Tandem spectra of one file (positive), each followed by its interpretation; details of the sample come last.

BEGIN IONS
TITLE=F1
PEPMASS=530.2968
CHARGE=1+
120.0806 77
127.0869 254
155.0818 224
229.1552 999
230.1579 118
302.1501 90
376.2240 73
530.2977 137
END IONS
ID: C27H40N5O6+; most likely C27H39N5O6 as [M+H]+. No structure assigned. Likely class: Polypeptides. Estimated probability 0.99. Elutes at 2.7 min.
Annotated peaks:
- m/z 120.0806 C8H10N+
- m/z 127.0869 C6H11N2O+
- m/z 155.0818 C7H11N2O2+
- m/z 229.1552 C11H21N2O3+
- m/z 302.1501 C16H20N3O3+
- m/z 376.2240 C20H30N3O4+
- m/z 530.2977 C27H40N5O6+ (precursor)
Chance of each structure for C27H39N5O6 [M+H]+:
- CCC(C)C(NC(=O)C1CCCN1C(=O)C(Cc1ccccc1)NC(=O)C1CCCN1C(=O)CN)C(=O)O 49%
- CC(C)CC(NC(=O)C1CCCN1C(=O)C(Cc1ccccc1)NC(=O)C1CCCN1C(=O)CN)C(=O)O 21%
- none of these 30%

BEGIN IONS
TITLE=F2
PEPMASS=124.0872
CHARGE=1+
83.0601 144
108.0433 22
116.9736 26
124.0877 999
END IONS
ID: Composition C6H10N3+; not identified further. Estimated probability 0.99. Elutes at 7.5 min.
Annotated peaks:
- m/z 83.0601 C4H7N2+ loss of C2H3N
- m/z 124.0877 C6H10N3+ (precursor)

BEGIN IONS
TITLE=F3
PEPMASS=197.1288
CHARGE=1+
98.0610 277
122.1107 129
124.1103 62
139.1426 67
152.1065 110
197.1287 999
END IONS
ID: C10H17N2O2+; most likely C10H16N2O2 as [M+H]+. No structure assigned. Estimated probability 0.92. Elutes at 8.4 min.
Annotated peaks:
- m/z 98.0610 C5H8NO+ loss of C5H9NO
- m/z 152.1065 C9H14NO+ loss of CH3NO
- m/z 197.1287 C10H17N2O2+ (precursor)
Chance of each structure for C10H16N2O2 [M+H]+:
- Akodionine, CC(C)C1NC(=O)N2C(=O)CCCC12 6%
- CC1CC(N2CCC(C)C2=O)NC1=O (in silico) 4%
- none of these 90%

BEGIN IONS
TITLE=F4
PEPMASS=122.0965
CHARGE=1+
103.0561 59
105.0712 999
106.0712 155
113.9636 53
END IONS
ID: Composition C8H12N+; not identified further. Likely class: Benzene and substituted derivatives. Estimated probability 1.00. Elutes at 3.1 min.
Annotated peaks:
- m/z 105.0712 C8H9+ loss of NH3

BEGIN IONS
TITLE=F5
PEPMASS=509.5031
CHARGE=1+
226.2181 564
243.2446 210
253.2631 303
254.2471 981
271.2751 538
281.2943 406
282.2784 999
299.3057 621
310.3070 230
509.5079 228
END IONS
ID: C32H65N2O2+; most likely C32H64N2O2 as [M+H]+. No structure assigned. Likely class: Fatty Acyls. Estimated probability 0.90. Elutes at 9.3 min.
Annotated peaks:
- m/z 226.2181 C14H28NO+
- m/z 243.2446 C14H31N2O+
- m/z 253.2631 C16H33N2+
- m/z 254.2471 C16H32NO+
- m/z 271.2751 C16H35N2O+
- m/z 281.2943 C18H37N2+
- m/z 282.2784 C18H36NO+
- m/z 299.3057 C18H39N2O+
- m/z 509.5079 C32H65N2O2+ (precursor)
Chance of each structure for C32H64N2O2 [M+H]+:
- N-[2-(tetradecanoylamino)ethyl]hexadecanamide, CCCCCCCCCCCCCCCC(=O)NCCNC(=O)CCCCCCCCCCCCC 50%
- none of these 50%

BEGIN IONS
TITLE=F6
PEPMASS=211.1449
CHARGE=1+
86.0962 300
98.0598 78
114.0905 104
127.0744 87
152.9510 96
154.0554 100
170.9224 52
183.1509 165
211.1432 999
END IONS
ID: C11H19N2O2+; most likely C11H18N2O2 as [M+H]+. No structure assigned. Likely class: Carboxylic acids and derivatives. Estimated probability 0.95. Elutes at 6.4 min.
Annotated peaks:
- m/z 86.0962 C5H12N+
- m/z 98.0598 C5H8NO+
- m/z 114.0905 C6H12NO+ loss of C5H7NO
- m/z 127.0744 C7H11O2+ loss of C4H8N2
- m/z 183.1509 C10H19N2O+ loss of CO
- m/z 211.1432 C11H19N2O2+ (precursor)
Chance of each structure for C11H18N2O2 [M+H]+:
- Cyclo(proline-leucine), CC(C)CC1NC(=O)C2CCCN2C1=O 34%
- CCCCC1NC(=O)C2CCCN2C1=O 6%
- none of these 60%

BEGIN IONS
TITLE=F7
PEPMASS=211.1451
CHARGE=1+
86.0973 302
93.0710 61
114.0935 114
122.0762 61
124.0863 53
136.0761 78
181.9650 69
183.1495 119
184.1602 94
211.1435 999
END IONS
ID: C11H19N2O2+; most likely C11H18N2O2 as [M+H]+. No structure assigned. Likely class: Carboxylic acids and derivatives. Estimated probability 0.91. Elutes at 8.5 min.
Annotated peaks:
- m/z 86.0973 C5H12N+
- m/z 93.0710 C7H9+
- m/z 136.0761 C8H10NO+ loss of C3H9NO
- m/z 183.1495 C10H19N2O+ loss of CO
- m/z 211.1435 C11H19N2O2+ (precursor)
Chance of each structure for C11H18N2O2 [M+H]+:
- Cyclo(proline-leucine), CC(C)CC1NC(=O)C2CCCN2C1=O 34%
- CCCCC1NC(=O)C2CCCN2C1=O 3%
- none of these 63%

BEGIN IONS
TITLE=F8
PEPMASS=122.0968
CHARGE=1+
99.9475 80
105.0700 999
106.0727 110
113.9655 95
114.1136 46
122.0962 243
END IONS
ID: Composition C8H12N+; not identified further. Likely class: Benzene and substituted derivatives. Estimated probability 1.00. Elutes at 4.8 min.
Annotated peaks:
- m/z 105.0700 C8H9+ loss of NH3
- m/z 122.0962 C8H12N+ (precursor)

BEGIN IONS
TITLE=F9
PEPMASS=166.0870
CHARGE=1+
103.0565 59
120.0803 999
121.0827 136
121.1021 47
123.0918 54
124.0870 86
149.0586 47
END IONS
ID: Composition C9H12NO2+; not identified further. Estimated probability 0.99. Elutes at 9.6 min.
Annotated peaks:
- m/z 120.0803 C8H10N+ loss of CH2O2
Chance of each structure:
- Cinnamic acid, O=C(O)C=Cc1ccccc1 as [M+NH4]+ 30%
- Phenylalanine, NC(Cc1ccccc1)C(=O)O as [M+H]+ 10%
- none of these 60%

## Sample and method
Species named by the depositors: Homo sapiens
Instrument: maXis
Method: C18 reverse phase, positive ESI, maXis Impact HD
Medium: brain heart infusion broth
Strain: Staphylococcus epidermidis NIHLM070
Setting: aerobic
Extract: SPE, 100% methanol elution
Material: culture supernatant
Project: HMP cultures full set
